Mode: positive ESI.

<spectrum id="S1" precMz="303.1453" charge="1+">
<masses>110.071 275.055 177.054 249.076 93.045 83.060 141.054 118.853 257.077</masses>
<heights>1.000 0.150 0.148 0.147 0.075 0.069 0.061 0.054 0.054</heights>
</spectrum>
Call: C15H19N4O3+; most likely C15H18N4O3 as [M+H]+. No structure assigned. Likely class: Carboxylic acids and derivatives. Retention 2.8 min.
Assigned peaks: 83.060: C4H7N2+; 93.045: C5H5N2+; 110.071: C5H8N3+; 141.054: C7H9O3+; 177.054: C10H9O3+
Structure candidates for C15H18N4O3 [M+H]+, most likely first: Histidinyl-Phenylalanine, NC(Cc1cnc[nH]1)C(=O)NC(Cc1ccccc1)C(=O)O: 0.24; other: 0.76

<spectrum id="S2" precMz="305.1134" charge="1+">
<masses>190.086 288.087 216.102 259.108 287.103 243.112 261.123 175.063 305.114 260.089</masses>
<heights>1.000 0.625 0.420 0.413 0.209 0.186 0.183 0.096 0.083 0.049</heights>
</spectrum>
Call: C15H17N2O5+; most likely C15H16N2O5 as [M+H]+. No structure assigned. Retention 3.8 min.
Assigned peaks: 190.086: C11H12NO2+; 216.102: C13H14NO2+ (loss of C2H3NO3); 243.112: C14H15N2O2+ (loss of CH2O3); 259.108: C14H15N2O3+ (loss of CH2O2); 261.123: C14H17N2O3+ (loss of CO2); 288.087: C15H14NO5+ (loss of NH3); 305.114: C15H17N2O5+ precursor

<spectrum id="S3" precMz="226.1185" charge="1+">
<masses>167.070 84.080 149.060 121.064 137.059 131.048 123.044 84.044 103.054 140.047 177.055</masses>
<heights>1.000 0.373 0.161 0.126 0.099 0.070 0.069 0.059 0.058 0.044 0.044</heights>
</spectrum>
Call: Best ion formula, uncertain: C10H16N3O3+. Retention 1.8 min.
Assigned peaks: 84.044: C4H6NO+; 84.080: C5H10N+; 103.054: C8H7+; 121.064: C8H9O+; 123.044: C7H7O2+; 131.048: C9H7O+ (loss of CH9N3O2); 137.059: C8H9O2+ (loss of C2H7N3O); 149.060: C9H9O2+ (loss of CH7N3O); 167.070: C9H11O3+ (loss of CH5N3)

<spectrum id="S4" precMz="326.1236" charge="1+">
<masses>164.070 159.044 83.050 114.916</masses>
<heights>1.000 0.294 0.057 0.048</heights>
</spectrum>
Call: The ion is C15H20NO7+. Retention 3.4 min.
Assigned peaks: 159.044: C10H7O2+; 164.070: C9H10NO2+

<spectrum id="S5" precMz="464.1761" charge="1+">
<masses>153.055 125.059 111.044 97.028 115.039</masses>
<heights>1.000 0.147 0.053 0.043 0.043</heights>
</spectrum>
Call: C19H30NO12+; most likely C19H26O12 as [M+NH4]+. No structure assigned. Retention 5.9 min.
Assigned peaks: 97.028: C5H5O2+; 111.044: C6H7O2+; 115.039: C5H7O3+; 125.059: C7H9O2+; 153.055: C8H9O3+
Structure candidates for C19H26O12 [M+NH4]+, most likely first: COc1cc(C=O)ccc1OC1OC(COC2OCC(O)C(O)C2O)C(O)C(O)C1O (in silico): 0.15; Bretschneideroside a, COc1cc(C=O)ccc1OC1OC(COC2OCC(O)(CO)C2O)C(O)C(O)C1O: 0.06; other: 0.79

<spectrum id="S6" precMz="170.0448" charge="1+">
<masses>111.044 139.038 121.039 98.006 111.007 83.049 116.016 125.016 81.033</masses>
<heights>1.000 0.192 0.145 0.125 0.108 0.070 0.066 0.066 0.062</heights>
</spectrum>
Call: The ion is C7H8NO4+. Retention 2.1 min.
Assigned peaks: 81.033: C5H5O+ (loss of C2H3NO3); 83.049: C5H7O+ (loss of C2HNO3); 111.007: C5H3O3+ (loss of C2H5NO); 111.044: C6H7O2+ (loss of CHNO2)

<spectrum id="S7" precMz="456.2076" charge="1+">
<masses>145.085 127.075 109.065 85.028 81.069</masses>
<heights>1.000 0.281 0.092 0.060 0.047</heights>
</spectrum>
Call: C18H34NO12+; most likely C18H30O12 as [M+NH4]+. No structure assigned. Retention 5.9 min.
Assigned peaks: 81.069: C6H9+; 85.028: C4H5O2+; 109.065: C7H9O+; 127.075: C7H11O2+; 145.085: C7H13O3+

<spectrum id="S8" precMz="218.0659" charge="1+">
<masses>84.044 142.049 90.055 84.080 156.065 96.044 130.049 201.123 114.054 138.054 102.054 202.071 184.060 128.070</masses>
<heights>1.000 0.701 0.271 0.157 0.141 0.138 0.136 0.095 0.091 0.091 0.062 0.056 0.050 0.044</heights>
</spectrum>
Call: The ion is C8H12NO6+. Likely class: Carboxylic acids and derivatives. Retention 1.8 min.
Assigned peaks: 84.044: C4H6NO+; 84.080: C5H10N+; 90.055: C3H8NO2+; 96.044: C5H6NO+; 102.054: C4H8NO2+; 114.054: C5H8NO2+; 128.070: C6H10NO2+ (loss of C2H2O4); 130.049: C5H8NO3+ (loss of C3H4O3); 138.054: C7H8NO2+ (loss of CH4O4); 142.049: C6H8NO3+ (loss of C2H4O3); 156.065: C7H10NO3+ (loss of CH2O3)

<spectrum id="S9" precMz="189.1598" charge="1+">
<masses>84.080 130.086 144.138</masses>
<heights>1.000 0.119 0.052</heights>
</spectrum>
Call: The ion is C9H21N2O2+. Likely class: Carboxylic acids and derivatives. Retention 1.5 min.
Assigned peaks: 84.080: C5H10N+; 130.086: C6H12NO2+ (loss of C3H9N); 144.138: C8H18NO+ (loss of CH3NO)

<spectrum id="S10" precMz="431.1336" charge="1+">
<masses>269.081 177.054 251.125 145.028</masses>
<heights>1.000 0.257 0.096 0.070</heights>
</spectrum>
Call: C22H23O9+; most likely C22H22O9 as [M+H]+. No structure assigned. Retention 6.4 min.
Assigned peaks: 145.028: C9H5O2+; 177.054: C10H9O3+; 269.081: C16H13O4+
Structure candidates for C22H22O9 [M+H]+, most likely first: Ononin, COc1ccc(-c2coc3cc(OC4OC(CO)C(O)C(O)C4O)ccc3c2=O)cc1: 0.30; COc1ccc2c(=O)c(-c3ccc(OC4OC(CO)C(O)C(O)C4O)cc3)coc2c1: 0.03; other: 0.67

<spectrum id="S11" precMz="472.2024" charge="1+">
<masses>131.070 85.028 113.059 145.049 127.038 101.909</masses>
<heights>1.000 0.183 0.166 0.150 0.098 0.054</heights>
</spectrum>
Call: C18H34NO13+; most likely C18H30O13 as [M+NH4]+. No structure assigned. Retention 3.0 min.
Assigned peaks: 85.028: C4H5O2+; 113.059: C6H9O2+; 127.038: C6H7O3+; 131.070: C6H11O3+; 145.049: C6H9O4+

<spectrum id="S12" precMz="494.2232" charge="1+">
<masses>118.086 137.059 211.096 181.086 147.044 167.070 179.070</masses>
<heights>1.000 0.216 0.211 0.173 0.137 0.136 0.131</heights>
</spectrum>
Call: Best ion formula, uncertain: C21H36NO12+. Retention 1.9 min.
Assigned peaks: 137.059: C8H9O2+; 147.044: C9H7O2+; 167.070: C9H11O3+; 179.070: C10H11O3+; 181.086: C10H13O3+; 211.096: C11H15O4+

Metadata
Source: Sorghum bicolor
MS platform: Orbitrap Fusion
Sample metadata: method: HSS T3 reversed-phase LC, positive ESI, Orbitrap Fusion; material: root; strain: accession PI29
Study: Sorghum Root Metabolomics
